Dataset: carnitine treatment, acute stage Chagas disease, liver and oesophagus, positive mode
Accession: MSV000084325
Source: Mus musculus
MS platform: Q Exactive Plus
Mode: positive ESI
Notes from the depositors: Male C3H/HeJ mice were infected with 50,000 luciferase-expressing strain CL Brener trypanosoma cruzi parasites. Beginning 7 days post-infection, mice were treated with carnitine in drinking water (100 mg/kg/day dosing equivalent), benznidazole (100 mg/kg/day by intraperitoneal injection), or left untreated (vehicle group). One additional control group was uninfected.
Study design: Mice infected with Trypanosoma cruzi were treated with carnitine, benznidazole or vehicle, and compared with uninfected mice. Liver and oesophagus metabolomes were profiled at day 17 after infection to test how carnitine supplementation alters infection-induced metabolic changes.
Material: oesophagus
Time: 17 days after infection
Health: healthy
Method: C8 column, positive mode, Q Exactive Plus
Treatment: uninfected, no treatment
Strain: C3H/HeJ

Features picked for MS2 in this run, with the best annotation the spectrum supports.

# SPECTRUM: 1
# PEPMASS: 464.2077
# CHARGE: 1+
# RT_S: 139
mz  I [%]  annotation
55.0550  11
58.9956  12
67.0547  10
69.0705  9
70.0657  42
72.0813  19
76.0220  100  C2H6NS+
79.0547  16
81.0702  8
83.0496  29  C5H7O+
84.0448  37  C4H6NO+
84.0811  17  C5H10N+
86.0968  24  C5H12N+
93.0703  16
95.0857  9
110.0714  13
116.0164  25  C4H6NOS+
120.0807  12
130.0497  24  C5H8NO3+
139.1116  91  C9H15O+
144.0111  14
162.0216  48
177.0325  15
179.0482  100
184.0732  13
233.0584  22
308.0901  86
309.0935  10
Result: Level 3: C19H33N3O8S | [M+H]+ | 4-hydroxynonenal glutathione or isomer | CCCCCC(O)C(CC=O)SCC(NC(=O)CCC(N)C(=O)O)C(=O)NCC(=O)O. (Carboxylic acids and derivatives)

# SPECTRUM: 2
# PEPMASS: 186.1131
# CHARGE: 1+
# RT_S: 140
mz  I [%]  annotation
69.0704  5  C5H9+
70.0293  7  C3H4NO+
72.0449  5  C3H6NO+
80.0499  12  C5H6N+
84.0448  12  C4H6NO+
84.0812  18  C5H10N+
86.0968  8  C5H12N+
98.0603  5  C5H8NO+ loss of C4H8O2
112.1122  6  C7H14N+ loss of C2H2O3
122.0964  18  C8H12N+ loss of CH2O2 + H2O
140.1068  100  C8H14NO+ loss of CH2O2
141.1103  9
184.1694  4
186.1122  60  C9H16NO3+ precursor
Result: The ion is C9H16NO3+. Class: Carboxylic acids and derivatives. Estimated probability 1.00.

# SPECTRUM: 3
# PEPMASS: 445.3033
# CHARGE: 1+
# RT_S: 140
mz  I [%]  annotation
55.0548  5  C4H7+
56.0501  5  C3H6N+
70.0657  6  C4H8N+
72.0813  55  C4H10N+
74.0605  54  C3H8NO+
76.0220  8
84.0448  5  C4H6NO+
86.0968  100  C5H12N+
87.1001  6
132.1017  12  C6H14NO2+
139.1116  7  C9H15O+
179.0481  8
185.1646  36  C10H21N2O+
187.1437  6  C9H19N2O2+
201.1229  4  C9H17N2O3+
213.1594  28  C11H21N2O2+
215.1386  8  C10H19N2O3+
233.1491  79  C10H21N2O4+
234.1524  7
271.0591  6
308.0911  6
314.2068  14  C15H28N3O4+
427.2904  11
Result: C21H41N4O6+; most likely C21H40N4O6 as [M+H]+. No structure assigned. Estimated probability 0.98.

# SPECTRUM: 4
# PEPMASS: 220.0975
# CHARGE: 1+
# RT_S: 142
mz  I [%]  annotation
68.0500  7  C4H6N+
72.0449  6  C3H6NO+
79.0547  16  C6H7+
91.0545  16  C7H7+
103.0545  20  C8H7+
105.0701  92  C8H9+
106.0733  8
107.0493  19  C7H7O+
120.0808  15  C8H10N+
129.0699  18  C10H9+ loss of C2H5NO3
130.0650  14  C9H8N+ loss of C3H6O3
131.0490  7  C9H7O+ loss of C3H7NO2
144.0806  5  C10H10N+ loss of C2H4O3
146.0963  16  C10H12N+ loss of C2H2O3
156.0806  18  C11H10N+ loss of CH2O2 + H2O
174.0911  88  C11H12NO+ loss of CH2O2
175.0949  10
220.0965  100  C12H14NO3+ precursor
Result: The ion is C12H14NO3+. Class: Carboxylic acids and derivatives. Estimated probability 0.99.

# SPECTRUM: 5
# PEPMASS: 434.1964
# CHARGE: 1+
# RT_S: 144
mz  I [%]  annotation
55.0549  5  C4H7+
57.0342  5  C3H5O+
58.9957  10  C2H3S+
67.0548  15  C5H7+
71.0861  13  C5H11+
76.0220  70  C2H6NS+
84.0448  20  C4H6NO+
89.0059  12  C3H5OS+
97.1015  6  C7H13+
99.0807  12  C6H11O+
109.1013  15  C8H13+
116.0166  12  C4H6NOS+
127.1117  28  C8H15O+
129.0656  6  C5H9N2O2+
130.0499  6  C5H8NO3+
142.0320  5  C6H8NOS+
144.0113  8  C5H6NO2S+
159.0836  100  C8H15OS+
160.0869  9
162.0216  27
179.0483  38  C5H11N2O3S+
202.1257  19  C10H20NOS+
233.0586  6
287.1417  89  C13H23N2O3S+
288.1483  11  C16H20N2O3+•
305.1521  17
359.1624  18
434.1923  8  C18H32N3O7S+ precursor
Result: C18H32N3O7S+; most likely C18H31N3O7S as [M+H]+. No structure assigned. Class: Carboxylic acids and derivatives. Estimated probability 0.97.
Possible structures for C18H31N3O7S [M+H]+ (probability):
0.21 CCCCCC(=O)CCSCC(NC(=O)CCC(N)C(=O)O)C(=O)NCC(=O)O (in silico)
0.79 none of these

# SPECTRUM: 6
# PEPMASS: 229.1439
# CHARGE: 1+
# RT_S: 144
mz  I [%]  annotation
55.0549  10  C4H7+
57.0342  21  C3H5O+
59.0498  6  C3H7O+
67.0548  100  C5H7+
68.0581  5
71.0497  4  C4H7O+
81.0703  14  C6H9+
83.0859  8  C6H11+
91.0545  6  C7H7+
95.0858  7  C7H11+
109.1013  95  C8H13+
110.1046  7
119.0855  6  C9H11+
155.1064  15  C9H15O2+ loss of C3H6O2
173.1170  26  C9H17O3+ loss of C3H4O
229.1428  52  C12H21O4+ precursor
Result: C12H21O4+; most likely C12H20O4 as [M+H]+. No structure assigned. Estimated probability 0.96.

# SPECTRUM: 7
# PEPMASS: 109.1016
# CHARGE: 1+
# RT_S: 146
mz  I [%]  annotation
53.0392  10  C4H5+ loss of C4H8
55.0185  5
55.0549  22  C4H7+ loss of C4H6
65.0391  11  C5H5+ loss of C3H8
67.0548  100  C5H7+ loss of C3H6
68.0500  10
68.0580  6
69.0705  6  C5H9+ loss of C3H4
77.9991  8
79.0547  36  C6H7+ loss of C2H6
80.0499  14
81.0340  14
81.0703  54  C6H9+ loss of C2H4
82.0529  5
82.0656  24
83.0496  15
83.0607  10
87.0044  73
88.0045  9
91.0545  7
92.0496  4
93.0704  6  C7H9+ loss of CH4
96.0095  11
107.0855  4
109.1013  55  C8H13+ precursor
Result: The ion is C8H13+. Estimated probability 0.91.

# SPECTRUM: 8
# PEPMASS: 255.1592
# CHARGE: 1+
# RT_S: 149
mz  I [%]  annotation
55.0549  5  C4H7+
57.0342  12  C3H5O+
67.0548  12  C5H7+
69.0704  6  C5H9+
71.0497  100  C4H7O+
79.0547  10  C6H7+
81.0703  17  C6H9+
85.0288  60  C4H5O2+
91.0545  6  C7H7+
93.0702  13  C7H9+
95.0858  18  C7H11+
97.0649  5  C6H9O+
105.0701  5  C8H9+
107.0857  7  C8H11+
109.1012  4  C8H13+
121.1012  7
135.1167  13  C10H15+
139.1118  6  C9H15O+
153.1272  26  C10H17O+
181.1220  11  C11H17O2+ loss of C3H6O2
199.0750  4
255.1578  25  C14H23O4+ precursor
Result: The ion is C14H23O4+. Estimated probability 0.96.
